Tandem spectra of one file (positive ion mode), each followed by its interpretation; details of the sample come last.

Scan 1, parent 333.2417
	81.071 [109] C6H9+
	83.086 [132] C6H11+
	91.055 [75] C7H7+
	93.070 [89] C7H9+
	95.086 [145] C7H11+
	107.086 [160] C8H11+
	109.102 [73] C8H13+
	119.086 [85] C9H11+
	121.101 [117] C9H13+
	126.092 [89]
	135.117 [124] C10H15+
	145.101 [80] C11H13+
	149.133 [181] C11H17+
	159.117 [82] C12H15+
	173.133 [90] C13H17+
	251.163 [93] C15H23O3+
	255.210 [100] C19H27+
	279.211 [93] C21H27+
	297.221 [140] C21H29O+
	315.158 [79]
	315.231 [174] C21H31O2+
	333.242 [999] precursor
Interpretation: Composition C21H33O3+; not identified further. Confidence 1.00. Elutes at 3.8 min.
Chance of each structure: 0.30 Tetrahydrocorticosterone, CC12CC(O)C3C(CCC4CC(O)CCC43C)C1CCC2C(=O)CO as [M+H-H2O]+ | 0.18 Alfaxalone, CC(=O)C1CCC2C3CCC4CC(O)CCC4(C)C3C(=O)CC12C as [M+H]+ | 0.11 21-Hydroxypregnenolone, CC12CCC(O)CC1=CCC1C2CCC2(C)C(C(=O)CO)CCC12 as [M+H]+ | 0.04 Tetrahydrodeoxycortisol, CC12CCC(O)CC1CCC1C2CCC2(C)C1CCC2(O)C(=O)CO as [M+H-H2O]+ | 0.37 none of these

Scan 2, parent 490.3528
	70.065 [101] C4H8N+
	100.076 [56] C5H10NO+
	110.060 [27]
	119.085 [26]
	121.065 [89] C8H9O+
	121.101 [28]
	147.080 [27]
	147.117 [59] C11H15+
	156.102 [28]
	159.117 [42] C12H15+
	161.096 [55] C11H13O+
	161.132 [231] C12H17+
	165.091 [40]
	173.132 [27]
	178.123 [47] C11H16NO+
	255.211 [204] C19H27+
	273.221 [451] C19H29O+
	383.295 [257] C26H39O2+
	412.321 [251] C27H42NO2+
	430.331 [999] C27H44NO3+
	472.344 [89] C29H46NO4+
	490.353 [602] precursor
Interpretation: Composition C29H48NO5+; not identified further. Class: Steroids and steroid derivatives. Confidence 0.99. Elutes at 3.8 min.

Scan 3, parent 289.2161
	81.070 [43] C6H9+
	93.070 [33] C7H9+
	95.086 [58] C7H11+
	107.086 [48] C8H11+
	109.102 [46] C8H13+
	133.101 [34] C10H13+
	135.117 [48] C10H15+
	145.101 [40] C11H13+
	147.117 [26] C11H15+
	151.039 [36]
	159.117 [44] C12H15+
	161.132 [27] C12H17+
	171.117 [26] C13H15+
	173.133 [26] C13H17+
	197.133 [31]
	199.149 [28] C15H19+
	207.137 [57]
	213.163 [32] C16H21+
	227.179 [33] C17H23+
	253.195 [151] C19H25+
	271.206 [184] C19H27O+
	289.216 [999] precursor
Interpretation: Ion C19H29O2+, likely [M+H]+ of C19H28O2; structure open. Class: Steroids and steroid derivatives. Confidence 0.81. Elutes at 3.8 min.

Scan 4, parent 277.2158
	55.055 [91] C4H7+
	67.055 [205] C5H7+
	69.070 [143] C5H9+
	79.055 [182] C6H7+
	81.070 [231] C6H9+
	83.086 [139] C6H11+
	91.055 [119] C7H7+
	93.070 [395] C7H9+
	95.086 [217] C7H11+
	105.070 [147] C8H9+
	107.086 [269] C8H11+
	109.102 [150] C8H13+
	119.086 [124] C9H11+
	121.101 [279] C9H13+
	133.101 [182] C10H13+
	135.117 [305] C10H15+
	147.117 [127] C11H15+
	149.132 [160] C11H17+
	163.112 [100] C11H15O+
	171.117 [79]
	259.206 [103] C18H27O+
	277.216 [999] precursor
Interpretation: Composition C18H29O2+; not identified further. Confidence 1.00. Elutes at 3.8 min.

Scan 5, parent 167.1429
	55.055 [149] C4H7+
	57.034 [92] C3H5O+
	67.055 [119] C5H7+
	69.070 [461] C5H9+
	71.050 [101] C4H7O+
	79.055 [54] C6H7+
	81.070 [262] C6H9+
	83.050 [56] C5H7O+
	83.086 [457] C6H11+
	85.065 [65] C5H9O+
	93.070 [337] C7H9+
	95.086 [284] C7H11+
	97.065 [132] C6H9O+
	97.102 [99] C7H13+
	107.086 [303] C8H11+
	109.101 [218] C8H13+
	111.081 [179] C7H11O+
	121.101 [212] C9H13+
	123.117 [132] C9H15+
	125.096 [62] C8H13O+
	149.132 [848] C11H17+
	167.143 [999] precursor
Interpretation: Composition C11H19O+; not identified further. Confidence 1.00. Elutes at 3.9 min.

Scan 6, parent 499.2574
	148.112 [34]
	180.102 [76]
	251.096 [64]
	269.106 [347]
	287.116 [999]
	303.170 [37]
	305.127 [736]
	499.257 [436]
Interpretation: Not annotated. Elutes at 3.9 min.

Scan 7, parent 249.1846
	67.055 [125] C5H7+
	79.055 [155] C6H7+
	81.070 [161] C6H9+
	83.086 [67] C6H11+
	91.055 [110] C7H7+
	93.070 [372] C7H9+
	95.086 [155] C7H11+
	107.086 [214] C8H11+
	109.101 [60] C8H13+
	119.086 [107] C9H11+
	121.101 [771] C9H13+
	131.086 [74] C10H11+
	133.101 [142] C10H13+
	135.117 [261] C10H15+
	137.096 [118] C9H13O+
	147.117 [70] C11H15+
	149.097 [62] C10H13O+
	185.049 [118]
	203.059 [97]
	213.163 [100] C16H21+
	231.174 [138] C16H23O+
	249.185 [999] precursor
Interpretation: Composition C16H25O2+; not identified further. Confidence 1.00. Elutes at 3.9 min.

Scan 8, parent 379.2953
	67.055 [151] C5H7+
	69.071 [64] C5H9+
	72.081 [577] C4H10N+
	81.070 [157] C6H9+
	95.086 [59] C7H11+
	109.101 [64] C8H13+
	123.117 [64] C9H15+
	147.081 [121] C10H11O+
	151.076 [81] C9H11O2+
	161.096 [53] C11H13O+
	163.075 [112] C10H11O2+
	175.075 [120] C11H11O2+
	175.112 [59] C12H15O+
	203.106 [59] C13H15O2+
	227.179 [78]
	245.190 [162] C17H25O+
	255.174 [76]
	273.185 [131]
	290.211 [113] C18H28NO2+
	344.258 [536] C22H34NO2+
	361.285 [999] C22H37N2O2+
	379.295 [260] precursor
Interpretation: Ion C22H39N2O3+, likely [M+H]+ of C22H38N2O3; structure open. Confidence 0.88. Elutes at 3.9 min.

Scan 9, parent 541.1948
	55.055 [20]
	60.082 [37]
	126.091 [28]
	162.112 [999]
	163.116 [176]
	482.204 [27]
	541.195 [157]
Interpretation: Not annotated. Elutes at 3.9 min.

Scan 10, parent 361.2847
	67.055 [189] C5H7+
	72.081 [610] C4H10N+
	81.070 [209] C6H9+
	95.086 [102] C7H11+
	107.086 [80] C8H11+
	109.102 [106] C8H13+
	119.086 [75] C9H11+
	123.117 [111] C9H15+
	147.081 [164] C10H11O+
	163.075 [129] C10H11O2+
	175.076 [116] C11H11O2+
	203.107 [93] C13H15O2+
	227.179 [104] C17H23+
	236.165 [72] C14H22NO2+
	245.190 [135] C17H25O+
	255.173 [99]
	273.186 [137] C18H25O2+
	290.212 [107] C18H28NO2+
	325.216 [89]
	343.225 [71]
	344.258 [518] C22H34NO2+
	361.284 [999] precursor
Interpretation: Composition C22H37N2O2+; not identified further. Confidence 0.99. Elutes at 3.9 min.

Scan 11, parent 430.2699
	55.055 [24]
	83.086 [59] C6H11+
	108.081 [33]
	126.091 [81] C7H12NO+
	138.091 [62] C8H12NO+
	140.107 [25]
	150.091 [33]
	162.091 [46] C10H12NO+
	166.086 [88] C9H12NO2+
	168.102 [154] C9H14NO2+
	180.102 [999] C10H14NO2+
	242.154 [25]
	245.165 [77] C15H21N2O+
	260.164 [30]
	270.148 [26]
	273.222 [31]
	287.175 [97] C17H23N2O2+
	288.159 [63] C17H22NO3+
	293.185 [25]
	305.186 [252] C17H25N2O3+
	337.253 [24]
	430.269 [88] precursor
Interpretation: Composition C24H36N3O4+; not identified further. Confidence 0.96. Elutes at 4.0 min.

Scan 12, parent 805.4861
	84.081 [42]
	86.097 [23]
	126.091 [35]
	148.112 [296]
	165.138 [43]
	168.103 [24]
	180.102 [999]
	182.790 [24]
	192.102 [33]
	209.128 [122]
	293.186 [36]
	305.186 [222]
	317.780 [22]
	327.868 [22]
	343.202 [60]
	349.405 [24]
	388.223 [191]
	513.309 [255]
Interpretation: Unassigned. Elutes at 4.0 min.

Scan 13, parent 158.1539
	57.071 [102] C4H9+
	102.092 [387] C5H12NO+
	116.107 [11]
	158.154 [999] precursor
Interpretation: Ion C9H20NO+, likely [M+H]+ of C9H19NO; structure open. Confidence 0.98. Elutes at 4.1 min.

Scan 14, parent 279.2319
	67.055 [819] C5H7+
	69.071 [159] C5H9+
	79.055 [125] C6H7+
	81.071 [999] C6H9+
	83.086 [109] C6H11+
	93.071 [149] C7H9+
	95.086 [872] C7H11+
	107.086 [169] C8H11+
	109.102 [360] C8H13+
	113.096 [145] C7H13O+
	121.101 [142] C9H13+
	123.117 [200] C9H15+
	133.101 [131] C10H13+
	135.117 [160] C10H15+
	137.132 [245] C10H17+
	147.117 [95] C11H15+
	149.024 [163]
	149.133 [122] C11H17+
	151.148 [101] C11H19+
	173.132 [155]
	261.222 [129] C18H29O+
	279.232 [767] precursor
Interpretation: Composition C18H31O2+; not identified further. Class: Fatty Acyls. Confidence 1.00. Elutes at 4.1 min.

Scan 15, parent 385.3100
	81.070 [203] C6H9+
	95.086 [319] C7H11+
	105.070 [160] C8H9+
	107.086 [261] C8H11+
	109.102 [239] C8H13+
	119.086 [164] C9H11+
	121.101 [227] C9H13+
	129.091 [218] C7H13O2+
	133.101 [228] C10H13+
	135.117 [302] C10H15+
	145.101 [245] C11H13+
	147.117 [241] C11H15+
	149.133 [158] C11H17+
	159.117 [250] C12H15+
	161.132 [259] C12H17+
	201.163 [161] C15H21+
	213.164 [179] C16H21+
	215.180 [210] C16H23+
	227.180 [167]
	349.289 [199]
	367.299 [248] C26H39O+
	385.310 [999] precursor
Interpretation: Level 3: related to the [M+H-H2O]+ ion of 24-oxocholesterol (LMST01010133), CC(C)C(=O)CCC(C)C1CCC2C3CC=C4CC(O)CCC4(C)C3CCC12C, with +O -CH2 (+1.9793 Da). Ion formula C26H41O2+. The formula is firmer than the structure. Elutes at 4.1 min.

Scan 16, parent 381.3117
	69.071 [129] C5H9+
	72.081 [382] C4H10N+
	81.071 [54] C6H9+
	83.086 [72] C6H11+
	95.086 [54] C7H11+
	109.102 [42] C8H13+
	119.086 [38]
	135.081 [41] C9H11O+
	145.102 [43] C11H13+
	147.081 [40] C10H11O+
	151.075 [94] C9H11O2+
	163.075 [117] C10H11O2+
	173.096 [41] C12H13O+
	175.113 [69] C12H15O+
	247.207 [64] C17H27O+
	257.191 [55]
	275.200 [145]
	292.227 [250] C18H30NO2+
	345.289 [43] C22H37N2O+
	346.274 [419] C22H36NO2+
	363.301 [999] C22H39N2O2+
	381.312 [268] precursor
Interpretation: Composition C22H41N2O3+; not identified further. Confidence 0.98. Elutes at 4.1 min.

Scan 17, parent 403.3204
	95.086 [231] C7H11+
	107.086 [150] C8H11+
	109.102 [129] C8H13+
	119.086 [133] C9H11+
	121.101 [140] C9H13+
	129.091 [224] C7H13O2+
	133.101 [140] C10H13+
	135.117 [157] C10H15+
	145.101 [293] C11H13+
	147.117 [154] C11H15+
	159.117 [181] C12H15+
	161.133 [167] C12H17+
	173.132 [157] C13H17+
	199.148 [125] C15H19+
	213.164 [173] C16H21+
	227.179 [161] C17H23+
	239.179 [125]
	253.196 [220]
	349.288 [156] C26H37+
	367.300 [171] C26H39O+
	385.310 [999] C26H41O2+
	403.325 [167] precursor
Interpretation: Composition C26H43O3+; not identified further. Class: Steroids and steroid derivatives. Confidence 1.00. Elutes at 4.2 min.

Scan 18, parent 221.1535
	79.055 [69] C6H7+
	81.070 [388] C6H9+
	83.086 [78] C6H11+
	93.070 [188] C7H9+
	95.086 [306] C7H11+
	105.070 [291] C8H9+
	107.086 [172] C8H11+
	109.065 [845] C7H9O+
	111.081 [126] C7H11O+
	113.096 [235] C7H13O+
	119.086 [183] C9H11+
	123.081 [155] C8H11O+
	133.101 [123] C10H13+
	143.086 [233] C11H11+
	147.117 [68] C11H15+
	157.102 [73] C12H13+
	159.117 [107] C12H15+
	161.133 [507] C12H17+
	175.148 [428] C13H19+
	185.133 [803] C14H17+
	203.143 [823] C14H19O+
	221.154 [999] precursor
Interpretation: Composition C14H21O2+; not identified further. Confidence 0.99. Elutes at 4.2 min.

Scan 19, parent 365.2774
	83.086 [14]
	84.082 [15]
	91.933 [13]
	95.086 [25] C7H11+
	107.086 [24] C8H11+
	109.101 [14]
	121.101 [21]
	126.053 [495] C4H9NNaO2+
	135.116 [17]
	167.942 [15]
	240.232 [378] C15H30NO+
	262.214 [402] C15H29NNaO+
	305.210 [17]
	307.272 [584] C17H36N2NaO+
	307.308 [29]
	338.212 [16]
	365.277 [999] precursor
Interpretation: Lauramidopropyl betaine, CCCCCCCCCCCC(=O)NCCC[N+](C)(C)CC(=O)[O-] or a close isomer (C19H38N2O3, [M+Na]+). Class: Carboxylic acids and derivatives. Confidence 0.94. Elutes at 4.2 min.
Chance of each structure for C19H38N2O3 [M+Na]+: 0.94 Lauramidopropyl betaine, CCCCCCCCCCCC(=O)NCCC[N+](C)(C)CC(=O)[O-] | 0.06 none of these

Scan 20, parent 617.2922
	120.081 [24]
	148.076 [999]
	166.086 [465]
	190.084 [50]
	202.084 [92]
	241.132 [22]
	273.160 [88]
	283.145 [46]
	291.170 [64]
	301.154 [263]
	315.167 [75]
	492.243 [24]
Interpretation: Not annotated. Elutes at 4.2 min.

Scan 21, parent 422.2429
	108.081 [36]
	126.092 [26]
	130.065 [999] C9H8N+
	150.091 [32]
	168.102 [330] C9H14NO2+
	180.102 [204] C10H14NO2+
	275.175 [21]
	293.186 [198] C16H25N2O3+
Interpretation: Ion C25H32N3O3+, likely [M+H]+ of C25H31N3O3; structure open. Confidence 0.90. Elutes at 4.2 min.

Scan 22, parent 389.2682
	67.054 [65] C5H7+
	81.070 [135] C6H9+
	95.086 [161] C7H11+
	107.086 [67] C8H11+
	119.086 [66] C9H11+
	121.101 [88] C9H13+
	133.101 [99] C10H13+
	135.117 [213] C10H15+
	145.101 [66] C11H13+
	147.117 [114] C11H15+
	149.132 [69] C11H17+
	157.101 [150] C12H13+
	159.117 [127] C12H15+
	163.112 [76] C11H15O+
	173.133 [66] C13H17+
	175.112 [353] C12H15O+
	177.127 [232] C12H17O+
	195.138 [177] C12H19O2+
	335.237 [119] C24H31O+
	353.247 [235] C24H33O2+
	371.258 [999] C24H35O3+
	389.269 [859] precursor
Interpretation: Composition C24H37O4+; not identified further. Class: Steroids and steroid derivatives. Confidence 1.00. Elutes at 4.2 min.
Chance of each structure: 0.30 CC(CCC(=O)O)C1CCC2C3C(=O)C(O)C4CC(O)CCC4(C)C3CCC12C as [M+H-H2O]+ | 0.07 9(11),(5beta)-Cholenic acid-3alpha-ol-12-one, CC(CCC(=O)O)C1CCC2C3CCC4CC(O)CCC4(C)C3=CC(=O)C12C as [M+H]+ | 0.05 3beta-Hydroxy-11-oxo-5beta-chol-8-en-24-oic Acid, CC(CCC(=O)O)C1CCC2C3=C(C(=O)CC21C)C1(C)CCC(O)CC1CC3 as [M+H]+ | 0.04 3,6-Diketocholanic acid, CC(CCC(=O)O)C1CCC2C3CC(=O)C4CC(=O)CCC4(C)C3CCC12C as [M+H]+ | 0.54 none of these

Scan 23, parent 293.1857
	83.086 [35]
	108.081 [295] C7H10N+
	126.091 [51] C7H12NO+
	150.091 [124] C9H12NO+
	168.102 [999] C9H14NO2+
	275.175 [45] C16H23N2O2+
	293.185 [64] precursor
Interpretation: Composition C16H25N2O3+; not identified further. Confidence 0.98. Elutes at 4.2 min.

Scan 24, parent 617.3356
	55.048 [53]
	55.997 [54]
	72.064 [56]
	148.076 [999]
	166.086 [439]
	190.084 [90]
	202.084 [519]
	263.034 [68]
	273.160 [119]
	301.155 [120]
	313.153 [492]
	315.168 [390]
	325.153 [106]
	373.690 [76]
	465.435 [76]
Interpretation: No confident match or formula. Elutes at 4.2 min.

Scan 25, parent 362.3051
	58.066 [150] C3H8N+
	81.071 [8]
	83.086 [13]
	91.055 [376] C7H7+
	91.922 [12]
	119.086 [188] C9H11+
	126.092 [23] C7H12NO+
	176.106 [10]
	177.110 [11]
	236.129 [21]
	237.131 [33]
	242.211 [25] C14H28NO2+
	270.243 [193] C16H32NO2+
	362.305 [999] precursor
Interpretation: Composition C23H40NO2+; not identified further. Confidence 1.00. Elutes at 4.3 min.

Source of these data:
Species: Homo sapiens
Mass spectrometer: Q Exactive
Run details: material: feces; method: C18 reverse phase, ESI positive, Q Exactive; treatment: anti-inflammatory diet; time: visit T3; extract: methanol-water (1:1); clinical group: rheumatoid arthritis
Project: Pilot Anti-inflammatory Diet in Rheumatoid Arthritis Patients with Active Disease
Keywords: rheumatoid arthritis, diet
